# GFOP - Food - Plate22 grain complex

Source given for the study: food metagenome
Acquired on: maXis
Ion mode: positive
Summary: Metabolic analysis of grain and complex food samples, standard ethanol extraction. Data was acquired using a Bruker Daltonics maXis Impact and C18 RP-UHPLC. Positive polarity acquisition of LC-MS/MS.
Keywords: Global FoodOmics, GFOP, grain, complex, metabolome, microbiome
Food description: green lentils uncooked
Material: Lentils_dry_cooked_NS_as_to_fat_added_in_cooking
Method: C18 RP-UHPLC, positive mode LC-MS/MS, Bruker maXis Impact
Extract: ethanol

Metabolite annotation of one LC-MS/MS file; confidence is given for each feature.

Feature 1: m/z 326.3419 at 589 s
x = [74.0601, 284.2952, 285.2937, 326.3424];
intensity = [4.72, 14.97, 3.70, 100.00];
assignment = ["C3H8NO+", "C18H38NO+", "", "C21H44NO+ precursor"]
Annotation?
Composition C21H44NO+; not identified further. Estimated probability 0.90.
Candidates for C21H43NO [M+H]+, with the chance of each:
N-propan-2-yloctadecanamide, CCCCCCCCCCCCCCCCCC(=O)NC(C)C (27%)
16-methyl-N-propan-2-ylheptadecanamide, CC(C)CCCCCCCCCCCCCCC(=O)NC(C)C (5%)
other (68%)

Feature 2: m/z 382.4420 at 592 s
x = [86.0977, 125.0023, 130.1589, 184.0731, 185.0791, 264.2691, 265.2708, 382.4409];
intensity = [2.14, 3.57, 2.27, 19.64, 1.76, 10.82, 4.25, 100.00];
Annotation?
Unknown.

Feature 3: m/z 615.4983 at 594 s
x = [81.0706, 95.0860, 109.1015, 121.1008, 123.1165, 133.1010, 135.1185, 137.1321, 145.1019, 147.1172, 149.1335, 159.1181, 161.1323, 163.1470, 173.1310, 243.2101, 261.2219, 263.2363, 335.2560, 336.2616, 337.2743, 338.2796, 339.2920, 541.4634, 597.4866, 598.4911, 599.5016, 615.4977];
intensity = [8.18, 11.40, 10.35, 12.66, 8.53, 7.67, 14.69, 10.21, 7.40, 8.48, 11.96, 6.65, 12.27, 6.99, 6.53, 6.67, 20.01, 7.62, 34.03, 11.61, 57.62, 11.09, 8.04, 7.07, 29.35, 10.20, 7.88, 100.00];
assignment = ["C6H9+", "C7H11+", "C8H13+", "C9H13+", "C9H15+", "C10H13+", "", "C10H17+", "C11H13+", "C11H15+", "C11H17+", "", "C12H17+", "", "", "C18H27+", "C18H29O+", "C18H31O+", "", "", "C21H37O3+", "", "", "C36H61O3+", "C39H65O4+", "", "", "C39H67O5+ precursor"]
Which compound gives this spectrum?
Ion formula probably C39H67O5+.

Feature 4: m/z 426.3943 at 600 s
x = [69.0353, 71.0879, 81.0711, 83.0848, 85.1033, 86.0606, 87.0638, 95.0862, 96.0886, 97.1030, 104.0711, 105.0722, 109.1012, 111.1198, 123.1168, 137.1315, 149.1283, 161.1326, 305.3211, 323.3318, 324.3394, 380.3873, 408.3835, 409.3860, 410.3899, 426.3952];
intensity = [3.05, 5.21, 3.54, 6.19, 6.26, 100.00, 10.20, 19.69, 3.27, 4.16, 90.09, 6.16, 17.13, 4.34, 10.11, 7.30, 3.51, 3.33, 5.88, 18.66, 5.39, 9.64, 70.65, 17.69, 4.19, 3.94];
assignment = ["", "", "", "C6H11+", "", "C4H8NO+", "", "C7H11+", "", "", "C4H10NO2+", "", "C8H13+", "", "C9H15+", "", "", "", "", "C22H43O+", "", "", "C26H50NO2+", "", "", "C26H52NO3+ precursor"]
Annotation?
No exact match. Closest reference: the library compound, CCCCCCCCCCCCCCCCCCCCCC(=O)NC(CO)C(=O)O ([M+H]+ 428.3734), shifted by -1.9793 (+CH2 -O). (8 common, 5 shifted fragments) Likely C26H51NO3, observed as [M+H]+. The link is tentative.

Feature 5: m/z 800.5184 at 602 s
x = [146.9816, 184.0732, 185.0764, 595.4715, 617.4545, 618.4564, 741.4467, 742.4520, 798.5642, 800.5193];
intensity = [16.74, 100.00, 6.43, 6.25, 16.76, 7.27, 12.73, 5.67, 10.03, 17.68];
assignment = ["C2H5NaO4P+", "", "", "", "", "", "C41H67NaO8P+", "", "", "C44H76NNaO8P+ precursor"]
Annotation?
Composition C44H76NNaO8P+; not identified further. Estimated probability 0.98.

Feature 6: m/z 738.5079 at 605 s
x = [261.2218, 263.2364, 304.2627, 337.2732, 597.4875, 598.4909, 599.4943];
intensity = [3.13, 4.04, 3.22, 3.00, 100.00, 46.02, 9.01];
assignment = ["", "C18H31O+", "", "", "C39H65O4+", "", ""]
Annotation?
[M+H]+ of PE 36:5, C41H72NO8P (rule-based lipid annotation). Sum composition; the individual chains are not resolved.

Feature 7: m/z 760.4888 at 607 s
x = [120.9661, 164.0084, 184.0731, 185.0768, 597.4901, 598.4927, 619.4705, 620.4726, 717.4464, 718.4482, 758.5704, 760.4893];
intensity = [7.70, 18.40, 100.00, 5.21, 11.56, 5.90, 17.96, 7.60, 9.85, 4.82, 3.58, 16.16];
assignment = ["", "C2H8NNaO4P+", "", "", "C39H65O4+", "", "", "", "C39H67NaO8P+", "", "", "C41H72NNaO8P+ precursor"]
Identity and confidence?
Composition C41H72NNaO8P+; not identified further. Class: Glycerophospholipids. Estimated probability 0.98.

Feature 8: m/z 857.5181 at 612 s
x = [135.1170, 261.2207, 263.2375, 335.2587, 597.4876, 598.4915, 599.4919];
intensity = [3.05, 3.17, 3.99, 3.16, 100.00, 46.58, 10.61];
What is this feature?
C45H78O13P+; most likely C45H77O13P as [M+H]+. No structure assigned. Class: Glycerophospholipids. Estimated probability 0.99.

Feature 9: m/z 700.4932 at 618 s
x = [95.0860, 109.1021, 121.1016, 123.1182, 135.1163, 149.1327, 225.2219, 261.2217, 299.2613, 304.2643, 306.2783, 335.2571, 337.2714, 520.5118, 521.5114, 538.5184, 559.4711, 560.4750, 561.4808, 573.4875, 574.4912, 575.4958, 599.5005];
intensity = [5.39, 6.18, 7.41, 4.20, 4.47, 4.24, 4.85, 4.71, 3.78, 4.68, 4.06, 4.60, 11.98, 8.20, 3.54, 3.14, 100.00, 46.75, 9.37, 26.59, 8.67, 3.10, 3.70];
assignment = ["C7H11+", "C8H13+", "C9H13+", "", "C10H15+", "C11H17+", "C15H29O+", "C18H29O+", "", "C20H34NO+", "C20H36NO+", "C21H35O3+", "", "C34H66NO2+", "", "", "C36H63O4+", "", "", "C37H65O4+", "", "", ""]
Which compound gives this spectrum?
Fragments are those of a phosphatidylethanolamine. Mass fits PE 33:3, C38H70NO8P, as [M+H]+. Sum composition; the individual chains are not resolved.

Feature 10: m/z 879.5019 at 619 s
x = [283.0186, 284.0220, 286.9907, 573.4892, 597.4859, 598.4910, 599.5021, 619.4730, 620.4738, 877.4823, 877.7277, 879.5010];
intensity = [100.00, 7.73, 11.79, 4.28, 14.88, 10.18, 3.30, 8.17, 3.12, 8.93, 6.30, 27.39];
assignment = ["C6H13NaO9P+", "", "", "C37H65O4+", "", "", "", "", "", "", "", "C45H77NaO13P+ precursor"]
Which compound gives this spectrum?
Lipid PI 36:5 (C45H77O13P, [M+Na]+); chains and positions are not fixed. Estimated probability 0.93.

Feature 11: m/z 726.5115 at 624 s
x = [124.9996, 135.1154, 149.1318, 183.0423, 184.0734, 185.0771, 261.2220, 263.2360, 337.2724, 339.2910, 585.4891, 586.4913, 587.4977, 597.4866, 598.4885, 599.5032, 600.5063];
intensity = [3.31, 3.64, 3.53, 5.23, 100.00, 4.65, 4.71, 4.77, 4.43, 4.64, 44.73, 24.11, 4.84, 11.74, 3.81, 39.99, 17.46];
assignment = ["", "", "", "C5H12O5P+", "C5H15NO4P+", "", "C18H29O+", "C18H31O+", "C21H37O3+", "C21H39O3+", "C38H65O4+", "", "", "", "", "C39H67O4+", ""]
Best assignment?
Composition C40H73NO8P+; not identified further. Class: Glycerophospholipids. Estimated probability 0.99.

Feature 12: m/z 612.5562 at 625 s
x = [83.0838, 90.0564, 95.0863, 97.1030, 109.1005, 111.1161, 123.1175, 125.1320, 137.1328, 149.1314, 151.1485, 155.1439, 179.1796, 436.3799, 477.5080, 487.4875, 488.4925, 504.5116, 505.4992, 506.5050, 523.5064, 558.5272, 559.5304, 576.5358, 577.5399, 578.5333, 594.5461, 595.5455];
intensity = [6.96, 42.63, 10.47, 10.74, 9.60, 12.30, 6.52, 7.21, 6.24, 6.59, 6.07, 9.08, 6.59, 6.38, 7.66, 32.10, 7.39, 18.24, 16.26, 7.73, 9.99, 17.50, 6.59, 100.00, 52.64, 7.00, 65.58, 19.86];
assignment = ["", "", "C7H11+", "", "C8H13+", "C8H15+", "C9H15+", "C9H17+", "C10H17+", "", "C11H19+", "C10H19O+", "C13H23+", "", "", "C34H63O+", "", "", "C34H65O2+", "", "C34H67O3+", "C37H68NO2+", "", "C37H70NO3+", "", "", "C37H72NO4+", ""]
What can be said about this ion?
C37H74NO5+; most likely C37H73NO5 as [M+H]+. No structure assigned. Estimated probability 0.96.

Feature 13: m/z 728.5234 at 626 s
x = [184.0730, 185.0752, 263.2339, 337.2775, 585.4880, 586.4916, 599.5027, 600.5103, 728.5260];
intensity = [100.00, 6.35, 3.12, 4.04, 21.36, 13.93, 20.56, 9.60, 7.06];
assignment = ["C5H15NO4P+", "", "", "", "C38H65O4+", "", "C39H67O4+", "C35H71NO4P+", "C40H75NO8P+ precursor"]
Identity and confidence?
phosphatidylcholine; PC 32:3; C40H74NO8P; [M+H]+.

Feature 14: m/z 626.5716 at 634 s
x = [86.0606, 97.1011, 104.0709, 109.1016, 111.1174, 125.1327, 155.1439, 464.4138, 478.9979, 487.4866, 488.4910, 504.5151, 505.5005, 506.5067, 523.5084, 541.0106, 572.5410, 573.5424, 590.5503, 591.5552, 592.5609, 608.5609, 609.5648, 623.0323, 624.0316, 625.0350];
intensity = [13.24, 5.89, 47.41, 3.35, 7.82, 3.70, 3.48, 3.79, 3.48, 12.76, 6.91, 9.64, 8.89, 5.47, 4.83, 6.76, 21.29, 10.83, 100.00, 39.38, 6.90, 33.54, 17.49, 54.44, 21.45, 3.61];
assignment = ["C4H8NO+", "C7H13+", "C4H10NO2+", "", "C8H15+", "", "", "", "", "", "", "C34H66NO+", "C34H65O2+", "", "C34H67O3+", "", "C38H70NO2+", "", "C38H72NO3+", "", "", "C38H74NO4+", "", "", "", ""]
What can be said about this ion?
C38H76NO5+; most likely C38H75NO5 as [M+H]+. No structure assigned. Estimated probability 0.95.

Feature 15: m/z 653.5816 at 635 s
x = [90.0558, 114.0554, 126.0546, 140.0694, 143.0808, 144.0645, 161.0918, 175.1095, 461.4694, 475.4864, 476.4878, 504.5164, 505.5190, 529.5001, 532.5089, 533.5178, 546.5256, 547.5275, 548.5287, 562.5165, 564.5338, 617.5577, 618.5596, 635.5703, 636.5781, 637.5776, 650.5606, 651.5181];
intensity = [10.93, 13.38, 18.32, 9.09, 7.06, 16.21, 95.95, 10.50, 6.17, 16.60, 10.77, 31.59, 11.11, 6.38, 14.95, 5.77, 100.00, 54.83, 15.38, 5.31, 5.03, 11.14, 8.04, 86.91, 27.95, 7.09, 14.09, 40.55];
assignment = ["C3H8NO2+", "C5H8NO2+", "C6H8NO2+", "", "C6H11N2O2+", "", "C6H13N2O3+", "", "", "C33H63O+", "", "C34H66NO+", "", "C36H65O2+", "C35H66NO2+", "", "C36H68NO2+", "", "", "", "C36H70NO3+", "", "", "C39H75N2O4+", "", "", "", ""]
Identity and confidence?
Ion formula probably C39H77N2O5+. Estimated probability 0.67.

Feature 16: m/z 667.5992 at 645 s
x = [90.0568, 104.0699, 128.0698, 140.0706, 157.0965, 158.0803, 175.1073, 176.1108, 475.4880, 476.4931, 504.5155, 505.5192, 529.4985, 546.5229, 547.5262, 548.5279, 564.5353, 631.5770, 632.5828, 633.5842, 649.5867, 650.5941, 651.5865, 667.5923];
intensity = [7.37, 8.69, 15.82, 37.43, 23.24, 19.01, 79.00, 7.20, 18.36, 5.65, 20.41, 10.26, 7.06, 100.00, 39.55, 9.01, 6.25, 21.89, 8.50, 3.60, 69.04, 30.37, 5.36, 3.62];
assignment = ["", "C4H10NO2+", "C6H10NO2+", "C7H10NO2+", "C7H13N2O2+", "", "C7H15N2O3+", "", "C33H63O+", "", "C34H66NO+", "", "", "C36H68NO2+", "", "", "C36H70NO3+", "C40H75N2O3+", "", "", "C40H77N2O4+", "", "", "C40H79N2O5+ precursor"]
What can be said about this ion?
C40H79N2O5+; most likely C40H78N2O5 as [M+H]+. No structure assigned. Estimated probability 0.97.

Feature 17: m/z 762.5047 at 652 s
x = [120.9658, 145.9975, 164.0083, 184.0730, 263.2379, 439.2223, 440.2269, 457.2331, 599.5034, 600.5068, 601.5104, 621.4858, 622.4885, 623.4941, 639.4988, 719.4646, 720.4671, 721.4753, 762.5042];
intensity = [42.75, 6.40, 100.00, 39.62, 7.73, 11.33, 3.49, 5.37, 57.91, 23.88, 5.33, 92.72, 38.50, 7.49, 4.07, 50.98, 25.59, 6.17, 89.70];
assignment = ["", "C2H6NNaO3P+", "C2H8NNaO4P+", "", "C18H31O+", "C21H37NaO6P+", "", "", "", "", "", "C39H66NaO4+", "", "", "", "C39H69NaO8P+", "C39H70NaO8P+•", "C39H71NaO8P+", "C41H74NNaO8P+ precursor"]
What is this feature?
Composition C41H74NNaO8P+; not identified further. Estimated probability 0.95.

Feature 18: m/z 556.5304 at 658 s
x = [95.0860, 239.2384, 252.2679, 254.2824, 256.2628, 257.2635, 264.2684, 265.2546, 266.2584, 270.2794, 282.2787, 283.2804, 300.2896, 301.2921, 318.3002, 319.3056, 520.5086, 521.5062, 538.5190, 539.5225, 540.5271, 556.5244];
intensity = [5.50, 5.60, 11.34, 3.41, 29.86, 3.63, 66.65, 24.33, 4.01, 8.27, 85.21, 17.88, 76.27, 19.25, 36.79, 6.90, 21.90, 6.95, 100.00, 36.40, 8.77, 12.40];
assignment = ["C7H11+", "C16H31O+", "C17H34N+", "", "C16H34NO+", "", "C18H34N+", "", "", "C17H36NO+", "C18H36NO+", "", "C18H38NO2+", "", "C18H40NO3+", "", "C34H66NO2+", "", "C34H68NO3+", "", "", "C34H70NO4+ precursor"]
Identity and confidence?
Composition C34H70NO4+; not identified further. Class: Sphingolipids. Estimated probability 1.00.

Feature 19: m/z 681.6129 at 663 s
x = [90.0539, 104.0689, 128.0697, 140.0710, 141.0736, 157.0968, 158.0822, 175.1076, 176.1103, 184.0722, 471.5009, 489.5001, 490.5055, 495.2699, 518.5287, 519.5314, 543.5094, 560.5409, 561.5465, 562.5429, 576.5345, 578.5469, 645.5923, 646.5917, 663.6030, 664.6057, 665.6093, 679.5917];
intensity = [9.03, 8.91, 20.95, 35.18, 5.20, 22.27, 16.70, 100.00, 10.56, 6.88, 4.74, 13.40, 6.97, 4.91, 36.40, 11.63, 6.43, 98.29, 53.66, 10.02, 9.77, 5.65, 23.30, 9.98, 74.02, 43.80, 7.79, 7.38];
assignment = ["", "", "", "C7H10NO2+", "", "C7H13N2O2+", "C7H12NO3+", "C7H15N2O3+", "", "", "", "", "", "", "C35H68NO+", "", "C32H67N2O4+", "C37H70NO2+", "", "", "C37H70NO3+", "", "C41H77N2O3+", "", "C41H79N2O4+", "", "", ""]
What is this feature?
C41H81N2O5+; most likely C41H80N2O5 as [M+H]+. No structure assigned. Estimated probability 0.95.

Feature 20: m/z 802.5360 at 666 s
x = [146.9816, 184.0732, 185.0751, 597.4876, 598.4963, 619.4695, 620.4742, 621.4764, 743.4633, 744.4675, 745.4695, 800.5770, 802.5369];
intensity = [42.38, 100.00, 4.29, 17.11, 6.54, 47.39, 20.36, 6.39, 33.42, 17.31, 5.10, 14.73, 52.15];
assignment = ["C2H5NaO4P+", "", "", "", "", "", "", "", "C41H69NaO8P+", "C41H70NaO8P+•", "", "", "C44H78NNaO8P+ precursor"]
What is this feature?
Composition C44H78NNaO8P+; not identified further. Estimated probability 0.94.

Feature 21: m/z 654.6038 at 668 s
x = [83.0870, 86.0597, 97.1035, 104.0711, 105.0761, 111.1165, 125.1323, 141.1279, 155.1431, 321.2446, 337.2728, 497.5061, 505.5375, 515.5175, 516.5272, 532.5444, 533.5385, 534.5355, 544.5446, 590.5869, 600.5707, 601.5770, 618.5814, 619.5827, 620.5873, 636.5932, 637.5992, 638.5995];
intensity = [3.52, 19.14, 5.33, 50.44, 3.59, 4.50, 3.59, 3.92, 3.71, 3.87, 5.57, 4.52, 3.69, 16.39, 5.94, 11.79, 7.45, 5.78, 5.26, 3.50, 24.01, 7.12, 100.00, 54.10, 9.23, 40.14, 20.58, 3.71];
assignment = ["", "C4H8NO+", "", "C4H10NO2+", "", "C8H15+", "", "", "", "", "C21H37O3+", "", "", "", "", "C36H70NO+", "", "", "C37H70NO+", "", "C40H74NO2+", "", "C40H76NO3+", "", "", "C40H78NO4+", "", ""]
What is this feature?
C40H80NO5+; most likely C40H79NO5 as [M+H]+. No structure assigned. Estimated probability 0.98.

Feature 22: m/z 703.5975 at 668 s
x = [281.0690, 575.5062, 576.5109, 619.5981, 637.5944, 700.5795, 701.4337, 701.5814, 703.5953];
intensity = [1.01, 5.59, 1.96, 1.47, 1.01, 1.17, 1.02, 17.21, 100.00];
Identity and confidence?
Not annotated.
